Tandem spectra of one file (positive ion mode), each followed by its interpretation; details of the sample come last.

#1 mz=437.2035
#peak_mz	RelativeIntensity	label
136.0775	3
185.1296	2
203.1020	100	C8H15N2O4+
204.1056	11
207.1111	6	C11H15N2O2+
235.1060	3
244.1283	10	C10H18N3O4+ loss of C10H11NO3
437.2076	13	C20H29N4O7+ (precursor)
Call: Likely formula C20H28N4O7 ([M+H]+, ion C20H29N4O7+). Class: Polypeptides. Elutes at 48 s.
Chance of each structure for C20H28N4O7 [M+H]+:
CC(N)C(=O)NC(Cc1ccc(O)cc1)C(=O)N1CCCC1C(=O)NC(CO)C(=O)O (in silico) (0.21)
none of these (0.79)

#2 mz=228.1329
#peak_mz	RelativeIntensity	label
84.0439	3
86.0950	7	C5H12N+ loss of C5H6N2O3
116.0447	2
116.0689	20	C5H10NO2+ loss of C5H8N2O
118.0843	5	C5H12NO2+ loss of C5H6N2O
129.1069	3
141.1001	8	C7H13N2O+ loss of C3H5NO2
142.1023	3
169.0960	14	C8H13N2O2+ loss of C2H5NO
173.1262	3
181.0995	4
183.0851	2
183.1117	21	C9H15N2O2+ loss of CH3NO
209.0927	3
211.0455	2
211.1068	100	C10H15N2O3+ loss of NH3
212.1081	9
228.1335	38	C10H18N3O3+ (precursor)
Call: The ion is C10H18N3O3+. Class: Carboxylic acids and derivatives. Elutes at 60 s.
Chance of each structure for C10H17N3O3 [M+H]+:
CC(C)CC1NC(=O)C(CC(N)=O)NC1=O (0.17)
Cordycedipeptide A, CCC(C)C1NC(=O)C(CC(N)=O)NC1=O (0.15)
none of these (0.68)

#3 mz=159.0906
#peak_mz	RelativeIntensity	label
114.0863	1
130.0471	1
132.0790	4	C9H10N+ loss of HCN
142.0659	4	C10H8N+ loss of NH3
155.0602	2
157.0696	1
159.0902	100	C10H11N2+ (precursor)
Call: Likely formula C10H10N2 ([M+H]+, ion C10H11N2+). Elutes at 66 s.
Chance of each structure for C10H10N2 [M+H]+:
1,5-Naphthalenediamine, Nc1cccc2c(N)cccc12 (0.47)
3H-3-benzazepin-4-amine, NC1=Cc2ccccc2C=CN1 (0.09)
7-methyl-4-methylidene-3H-quinazoline, C=C1NC=Nc2cc(C)ccc21 (0.06)
none of these (0.38)

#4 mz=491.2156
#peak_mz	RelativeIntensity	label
147.0765	5	C5H11N2O3+
171.0730	12
182.0428	27
201.1198	4
203.0999	5
229.1532	100	C11H21N2O3+
230.1560	15
244.1270	11	C10H18N3O4+
244.1662	6	C11H22N3O3+
245.1353	4
246.0422	7
260.1593	6	C11H22N3O4+
263.0693	17
342.2076	6
488.2451	9
488.2665	8
489.2760	14
491.2163	34
Call: Likely formula C20H34N4O8S ([M+H]+, ion C20H35N4O8S+). Class: Polypeptides. Elutes at 98 s.
Chance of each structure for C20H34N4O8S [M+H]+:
CC(C)CC(NC(=O)C1CCCN1C(=O)C(CC(=O)O)NC(=O)C(N)CCS(C)=O)C(=O)O (in silico) (0.06)
CCC(C)C(NC(=O)C1CCCN1C(=O)C(CCS(C)=O)NC(=O)C(N)CC(=O)O)C(=O)O (in silico) (0.05)
none of these (0.89)

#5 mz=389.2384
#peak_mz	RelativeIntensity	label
115.0892	13
171.1117	14	C8H15N2O2+
173.1262	13	C8H17N2O2+
187.1061	13	C8H15N2O3+
187.1436	12	C9H19N2O2+
201.1194	15
203.1407	17
215.1413	23	C15H19O+ loss of C2H14N4O5
217.1208	48	C14H17O2+ loss of C3H16N4O4
219.1300	37
229.1533	100	C11H21N2O3+ loss of C6H12N2O3
230.1530	27	C15H20NO+ loss of C2H13N3O5
244.1288	13	C10H18N3O4+ loss of C7H15NO2
270.1813	71	C13H24N3O3+ loss of C4H9NO3
271.1833	13
371.2314	27	C17H31N4O5+ loss of H2O
387.2225	27
389.2358	82	C17H33N4O6+ (precursor)
Call: Likely formula C17H32N4O6 ([M+H]+, ion C17H33N4O6+). Elutes at 120 s.
Chance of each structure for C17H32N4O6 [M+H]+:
CC(N)C(=O)NC(C(=O)NC(C(=O)NC(C(=O)O)C(C)O)C(C)C)C(C)C (0.06)
CC(C)CC(N)C(=O)NCC(=O)NC(C(=O)NC(C(=O)O)C(C)O)C(C)C (in silico) (0.04)
none of these (0.90)

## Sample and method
Sample origin: Staphylococcus epidermidis
Mass spectrometer: maXis
Sample: extract: methanol; medium: Tryptic Soy Broth; material: bacterial culture supernatant extract; setting: healthy human skin isolate
Data set: Staphylococcus healthy skin isolates
